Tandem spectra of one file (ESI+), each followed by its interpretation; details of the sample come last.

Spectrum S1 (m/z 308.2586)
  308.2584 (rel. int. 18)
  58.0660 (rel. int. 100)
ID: Not annotated. Energy setting: 27.5.

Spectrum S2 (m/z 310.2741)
  310.2739 (rel. int. 100) = C19H36NO2+ precursor
  292.2637 (rel. int. 8) = C19H34NO+ (H2O lost)
  128.1071 (rel. int. 34) = C7H14NO+
  110.0968 (rel. int. 10) = C7H12N+
  93.0704 (rel. int. 9) = C7H9+
  84.0814 (rel. int. 26) = C5H10N+
  81.0705 (rel. int. 16) = C6H9+
  69.0707 (rel. int. 7) = C5H9+
  67.0550 (rel. int. 18) = C5H7+
  55.0551 (rel. int. 10) = C4H7+
ID: Ion formula C19H36NO2+; adduct and structure open. Energy setting: 27.5.

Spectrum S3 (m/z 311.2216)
  293.2108 (rel. int. 77) = C18H29O3+ (H2O lost)
  275.2006 (rel. int. 92) = C18H27O2+ (2 H2O lost)
  189.1121 (rel. int. 41) = C9H17O4+
  125.0963 (rel. int. 80) = C8H13O+
  107.0859 (rel. int. 100) = C8H11+
  97.0652 (rel. int. 41) = C6H9O+
  81.0705 (rel. int. 77) = C6H9+
  79.0549 (rel. int. 59) = C6H7+
  67.0550 (rel. int. 43) = C5H7+
  55.0551 (rel. int. 50) = C4H7+
ID: Ion formula C18H31O4+; adduct and structure open. Energy setting: 27.5.

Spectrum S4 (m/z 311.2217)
  275.2006 (rel. int. 100) = C18H27O2+ (2 H2O lost)
  133.1013 (rel. int. 33) = C10H13+
  119.0858 (rel. int. 32) = C9H11+
  105.0703 (rel. int. 39) = C8H9+
  95.0860 (rel. int. 46) = C7H11+
  93.0704 (rel. int. 39) = C7H9+
  91.0548 (rel. int. 33) = C7H7+
  81.0706 (rel. int. 72) = C6H9+
  79.0549 (rel. int. 37) = C6H7+
  67.0550 (rel. int. 57) = C5H7+
ID: Ion formula C18H31O4+; adduct and structure open. Energy setting: 27.5.

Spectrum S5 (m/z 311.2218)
  293.2111 (rel. int. 69) = C18H29O3+ (H2O lost)
  275.2008 (rel. int. 93) = C18H27O2+ (2 H2O lost)
  209.1175 (rel. int. 47) = C12H17O3+
  105.0703 (rel. int. 40) = C8H9+
  97.0653 (rel. int. 41) = C6H9O+
  95.0861 (rel. int. 45) = C7H11+
  93.0704 (rel. int. 42) = C7H9+
  81.0706 (rel. int. 100) = C6H9+
  79.0550 (rel. int. 44) = C6H7+
  67.0551 (rel. int. 63) = C5H7+
ID: Ion formula C18H31O4+; adduct and structure open. Energy setting: 27.5.

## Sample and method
Species named by the depositors: Pinellia ternata
MS platform: Q Exactive
Data set: Reference metabolome of Pinellia ternata, several tissues, redundant spectra removed
